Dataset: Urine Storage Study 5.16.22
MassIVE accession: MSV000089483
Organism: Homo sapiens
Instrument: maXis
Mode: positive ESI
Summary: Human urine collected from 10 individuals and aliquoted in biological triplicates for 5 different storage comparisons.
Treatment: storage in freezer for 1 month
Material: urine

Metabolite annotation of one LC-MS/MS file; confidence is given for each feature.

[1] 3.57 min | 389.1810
STRONG [above 15% of base peak]: 195.102 [C11H15O3+]; 135.116 [C10H15+]; 180.078 [C10H12O3+•]; 109.102 [C8H13+]; 193.159 [C13H21O+]; 135.081 [C9H11O+]; 175.148 [C13H19+]; 154.062 [C8H10O3+•]; 149.132 [C11H17+]; 163.076 [C10H11O2+]; 107.086 [C8H11+]; 81.070 [C6H9+]; 211.169 [C13H23O2+]; 141.018 [C6H5O4+]; 121.100 [C9H13+]; 107.051; 136.121
WEAK [below 15%]: 151.148 [C11H19+]; 194.161; 181.081; 137.097; 123.080 [C8H11O+]; 93.069 [C7H9+]; 147.118; 196.104; 133.098; 95.083; 121.063; 151.108; 113.022 [C5H5O3+]; 153.124; 159.118; 167.140; 165.167; 109.065 [C7H9O+]; 163.112 [C11H15O+]
Annotation: Likely formula C18H28O9 ([M+H]+, ion C18H29O9+). (p = 0.94)

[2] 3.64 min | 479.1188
STRONG [above 15% of base peak]: 303.087 [C16H15O6+]; 177.055 [C10H9O3+]; 153.018 [C7H5O4+]; 304.091
WEAK [below 15%]: 179.034 [C9H7O4+]; 178.058; 154.022
Annotation: Composition C22H23O12+; not identified further. (p = 1.00)

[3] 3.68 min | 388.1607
STRONG [above 15% of base peak]: 154.062 [C8H10O3+•]; 163.075 [C10H11O2+]; 195.102 [C11H15O3+]; 180.078 [C10H12O3+•]
WEAK [below 15%]: 141.018 [C6H5O4+]; 196.106; 135.079 [C9H11O+]; 164.078; 155.067; 107.049 [C7H7O+]; 135.115; 149.131 [C11H17+]; 133.102 [C10H13+]; 159.118; 175.148 [C13H19+]; 211.170; 85.028 [C4H5O2+]; 195.140; 181.081; 109.101 [C8H13+]; 137.096 [C9H13O+]; 119.083; 93.069 [C7H9+]; 139.036; 95.087; 103.056; 107.084 [C8H11+]; 121.100 [C9H13+]; 167.070; 105.071; 95.012
Annotation: Likely formula C17H22O9 ([M+NH4]+, ion C17H26NO9+). (p = 0.96).
Ranked candidates for C17H22O9 [M+NH4]+: C=CCc1cc(OC)c(OC2OC(C(=O)O)C(O)C(O)C2O)c(OC)c1 (in silico) (0.16) | C=CCc1cc(OC)c(OC)c(OC2OC(C(=O)O)C(O)C(O)C2O)c1 (in silico) (0.04) | not listed (0.80)

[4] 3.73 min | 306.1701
STRONG [above 15% of base peak]: 85.029 [C4H5O2+]; 145.065 [C10H9O+]; 163.075 [C10H11O2+]; 247.096 [C14H15O4+ (C3H9N lost)]
WEAK [below 15%]: 91.053 [C7H7+]; 146.067; 144.102 [C7H14NO2+]; 306.169 [C17H24NO4+ precursor]; 119.086; 93.069; 164.078; 121.102; 147.079; 244.114; 165.092
Annotation: Composition C17H24NO4+; not identified further. (p = 1.00)

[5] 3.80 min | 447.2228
STRONG [above 15% of base peak]: 153.128 [C10H17O+]; 147.116 [C11H15+]; 235.169 [C15H23O2+]; 135.116 [C10H15+]; 217.158 [C15H21O+]; 189.163 [C14H21+]; 125.095 [C8H13O+]; 109.102 [C8H13+]; 107.085 [C8H11+]; 274.143; 145.101 [C11H13+]; 253.179 [C15H25O3+]
WEAK [below 15%]: 159.115; 133.100 [C10H13+]; 121.102; 95.050 [C6H7O+]; 105.070 [C8H9+]; 154.131; 131.085 [C10H11+]; 121.064 [C8H9O+]; 147.081; 119.086 [C9H11+]; 149.131; 189.055 [C11H9O3+]; 148.119; 236.174; 95.086; 161.132 [C12H17+]; 136.119; 163.114; 111.080 [C7H11O+]; 445.310; 195.100; 179.106 [C11H15O2+]; 193.160; 199.149 [C15H19+]
Annotation: Composition C21H35O10+; not identified further. (p = 0.92)

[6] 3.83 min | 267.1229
STRONG [above 15% of base peak]: 151.075 [C9H11O2+]; 165.054 [C9H9O3+]; 225.122; 203.107 [C13H15O2+ (CH2O2 + H2O lost)]; 91.055 [C7H7+]; 147.045; 151.038 [C8H7O3+]; 166.057
WEAK [below 15%]: 123.079 [C8H11O+]; 107.088; 149.094; 253.121; 207.108; 161.108; 226.125; 135.080 [C9H11O+]; 133.028 [C8H5O2+]; 95.085 [C7H11+]; 152.081; 119.046; 119.087; 173.095 [C12H13O+ (C2H6O4 lost)]; 69.947; 147.079; 163.115; 186.098; 105.071; 123.041; 162.114; 143.087; 134.033; 189.102; 223.153
Annotation: Composition C14H19O5+; not identified further. (p = 0.91)

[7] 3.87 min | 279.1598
STRONG [above 15% of base peak]: 165.091 [C10H13O2+]; 145.065 [C10H9O+]
WEAK [below 15%]: 137.096 [C9H13O+]; 166.094; 135.081; 173.136; 109.100; 146.070; 115.055
Annotation: Likely formula C16H22O4 ([M+H]+, ion C16H23O4+). (p = 0.90).
Ranked candidates for C16H22O4 [M+H]+: alpha-Cehc, Cc1c(C)c2c(c(C)c1O)CCC(C)(CCC(=O)O)O2 (0.14) | Cc1c(C)c2c(c(C)c1O)CC(CC(=O)O)C(C)(C)O2 (0.14) | CCC1(C(=O)OC)CCc2c(C)c(O)c(C)c(C)c2O1 (0.04) | alpha-tocopheronolactone, Cc1c(C)c(O)c(CCC2(C)CCC(=O)O2)c(C)c1O (0.04) | CCOC(=O)C1(C)CCc2c(C)c(O)c(C)c(C)c2O1 (0.03) | not listed (0.61)

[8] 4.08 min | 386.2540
STRONG [above 15% of base peak]: 386.254 [C20H36NO6+ precursor]; 85.028 [C4H5O2+]; 161.131 [C12H17+]; 179.143 [C12H19O+]; 147.115; 135.118
WEAK [below 15%]: 281.174 [C16H25O4+]; 95.085 [C7H11+]; 189.127 [C13H17O+]; 144.103; 137.132 [C10H17+]; 207.137 [C13H19O2+]; 119.085 [C9H11+]; 123.080 [C8H11O+]; 162.134; 121.100 [C9H13+]; 157.049 [C7H9O4+]; 133.101 [C10H13+]; 129.075; 81.070 [C6H9+]; 171.117 [C13H15+]; 111.080 [C7H11O+]; 309.170 [C17H25O5+ (C3H11NO lost)]; 105.068; 109.101 [C8H13+]; 327.179 [C17H27O6+ (C3H9N lost)]; 282.173; 93.069; 359.073; 165.129; 97.065; 183.102; 208.140; 121.065; 148.119; 172.118
Annotation: Composition C20H36NO6+; not identified further. (p = 1.00)

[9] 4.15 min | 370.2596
STRONG [above 15% of base peak]: 85.028 [C4H5O2+]; 370.260 [C20H36NO5+ precursor]; 133.101 [C10H13+]; 149.133 [C11H17+]; 109.101 [C8H13+]; 191.143 [C13H19O+]; 144.100; 107.085 [C8H11+]; 209.152; 121.102 [C9H13+]; 93.069 [C7H9+]; 95.086 [C7H11+]; 131.088; 163.148 [C12H19+]
WEAK [below 15%]: 84.080 [C5H10N+]; 167.142 [C11H19O+]; 173.137; 150.136; 81.069 [C6H9+]; 67.055 [C5H7+]; 123.116 [C9H15+]; 309.252; 130.085; 97.102 [C7H13+]; 105.073; 134.106; 147.114; 135.117 [C10H15+]; 210.157; 109.064 [C7H9O+]; 130.062; 91.058; 129.075; 111.080 [C7H11O+]; 79.054 [C6H7+]; 192.144
Annotation: acylcarnitine; CAR 13:2;O; C20H35NO5; [M+H]+.

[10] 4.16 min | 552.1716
STRONG [above 15% of base peak]: 135.044 [C8H7O2+]; 203.071
WEAK [below 15%]: 233.081; 136.047; 215.070 [C13H11O3+]; 173.061
Annotation: Likely formula C25H26O13 ([M+NH4]+, ion C25H30NO13+). (p = 0.98)

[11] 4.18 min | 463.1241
STRONG [above 15% of base peak]: 287.091 [C16H15O5+]; 153.018 [C7H5O4+]; 161.060 [C10H9O2+]; 288.094
WEAK [below 15%]: 162.065; 289.140; 154.021; 267.114; 287.200
Annotation: Composition C22H23O11+; not identified further. (p = 1.00)

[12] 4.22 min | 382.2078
STRONG [above 15% of base peak]: 153.127 [C10H17O+]; 135.116 [C10H15+]; 171.137 [C10H19O2+]; 113.024 [C5H5O3+]
WEAK [below 15%]: 147.120; 107.084; 85.028 [C4H5O2+]; 97.062; 109.100; 69.070 [C5H9+]; 141.016; 93.070 [C7H9+]; 177.054 [C10H9O3+]; 154.131; 111.115; 105.069 [C8H9+]; 81.069 [C6H9+]; 111.079 [C7H11O+]; 292.090; 293.100; 131.036; 133.101 [C10H13+]; 158.045 [C6H8NO4+]; 136.118; 95.083; 123.006; 115.070; 263.167
Annotation: Likely formula C16H28O9 ([M+NH4]+, ion C16H32NO9+). (p = 0.98)

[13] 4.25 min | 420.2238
STRONG [above 15% of base peak]: 133.100 [C10H13+]; 191.143 [C13H19O+]; 209.154 [C13H21O2+]; 244.263; 173.132 [C13H17+]
WEAK [below 15%]: 149.134; 192.146; 210.157; 175.149; 193.157; 107.084; 83.085 [C6H11+]; 135.117 [C10H15+]; 163.145; 141.017 [C6H5O4+]; 134.103; 231.142; 111.079; 131.086 [C10H11+]; 93.066; 97.102 [C7H13+]; 109.063; 105.072; 109.101 [C8H13+]; 119.085 [C9H11+]; 151.111 [C10H15O+]; 153.127 [C10H17O+]; 245.268; 123.117 [C9H15+]; 227.165; 151.148 [C11H19+]; 147.119; 149.093; 165.163 [C12H21+]; 95.084 [C7H11+]; 158.047
Annotation: Likely formula C19H30O9 ([M+NH4]+, ion C19H34NO9+). (p = 0.94)

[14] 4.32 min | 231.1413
STRONG [above 15% of base peak]: 135.117 [C10H15+ (C2H8O2S lost)]; 93.070 [C7H9+]; 97.065 [C6H9O+]; 69.070 [C5H9+]; 107.085 [C8H11+]; 83.086 [C6H11+]; 95.086 [C7H11+]; 109.100 [C8H13+]; 153.127 [C10H17O+ (C2H6OS lost)]; 91.053; 81.069 [C6H9+]; 111.081 [C7H11O+]; 79.054 [C6H7+]
WEAK [below 15%]: 73.029 [C3H5O2+]; 128.063; 115.055; 135.042; 77.036; 94.074; 133.100 [C10H13+ (C2H10O2S lost)]; 105.071; 83.048; 143.090; 105.044; 173.059; 61.011 [C2H5S+]; 73.066; 185.058; 84.088; 67.055; 129.131; 171.135; 109.061; 98.975; 111.116 [C8H15+]; 175.114 [C9H19OS+ (C3H4O lost)]
Annotation: Composition C12H23O2S+; not identified further. (p = 0.99)

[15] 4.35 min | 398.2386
STRONG [above 15% of base peak]: 141.018 [C6H5O4+]; 93.054 [C3H9O3+]; 95.013 [C5H3O2+]
WEAK [below 15%]: 130.086; 113.023 [C5H5O3+]; 85.028 [C4H5O2+]; 159.029 [C6H7O5+]; 71.086 [C5H11+]; 75.044 [C3H7O2+]; 209.117 [C12H17O3+]; 84.081; 205.179 [C11H25O3+]; 142.022; 131.034 [C5H7O4+]; 123.007; 113.132 [C8H17+]; 99.007; 103.038
Annotation: Likely formula C17H32O9 ([M+NH4]+, ion C17H36NO9+). (p = 0.98)

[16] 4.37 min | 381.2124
STRONG [above 15% of base peak]: 141.018 [C6H5O4+]; 215.071; 93.055 [C3H9O3+]; 169.065 [C12H9O+]; 75.044 [C3H7O2+]; 85.028 [C4H5O2+]; 95.013 [C5H3O2+]; 71.085 [C5H11+]; 300.163
WEAK [below 15%]: 119.085 [C9H11+]; 107.085 [C8H11+]; 216.074; 161.133 [C12H17+]; 142.021; 112.074; 113.024 [C5H5O3+]; 187.077; 123.043 [C7H7O2+]; 91.057; 159.030; 141.065; 117.069 [C9H9+]; 113.133 [C8H17+]; 185.058 [C12H9O2+]; 170.072; 131.085 [C10H11+]; 205.174; 147.116 [C11H15+]; 164.112; 109.102 [C8H13+]; 138.092
Annotation: Likely formula C17H32O9 ([M+H]+, ion C17H33O9+). (p = 0.96)

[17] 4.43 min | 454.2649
STRONG [above 15% of base peak]: 197.190 [C13H25O+]; 225.185 [C14H25O2+]; 207.174 [C14H23O+]; 189.163 [C14H21+]; 179.179 [C13H23+]; 95.085 [C7H11+]; 123.116 [C9H15+]; 109.101 [C8H13+]; 198.194
WEAK [below 15%]: 141.018 [C6H5O4+]; 137.132 [C10H17+]; 226.189; 208.178; 133.102 [C10H13+]; 137.096 [C9H13O+]; 147.118; 97.101 [C7H13+]; 81.070 [C6H9+]; 275.163 [C17H23O3+]; 151.113; 190.169; 135.117 [C10H15+]; 107.083; 180.182; 243.195 [C14H27O3+]; 161.134; 165.163; 121.100; 119.086; 83.084; 111.116
Annotation: Likely formula C20H36O10 ([M+NH4]+, ion C20H40NO10+). (p = 0.97)

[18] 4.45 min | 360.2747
STRONG [above 15% of base peak]: 85.028 [C4H5O2+]; 360.276 [C19H38NO5+ precursor]; 144.102 [C7H14NO2+]; 163.147 [C12H19+]; 358.259; 121.099; 181.159 [C12H21O+]
WEAK [below 15%]: 97.064 [C6H9O+]; 135.115; 283.191; 86.032; 83.084; 119.085 [C9H11+]; 123.118; 107.085 [C8H11+]; 93.071 [C7H9+]; 103.039 [C4H7O3+]; 161.132 [C12H17+]; 182.161; 95.084; 179.139; 147.116 [C11H15+]; 67.054 [C5H7+]; 188.065
Annotation: Level 3: CAR 12:0;O | C19H37NO5 | [M+H]+.
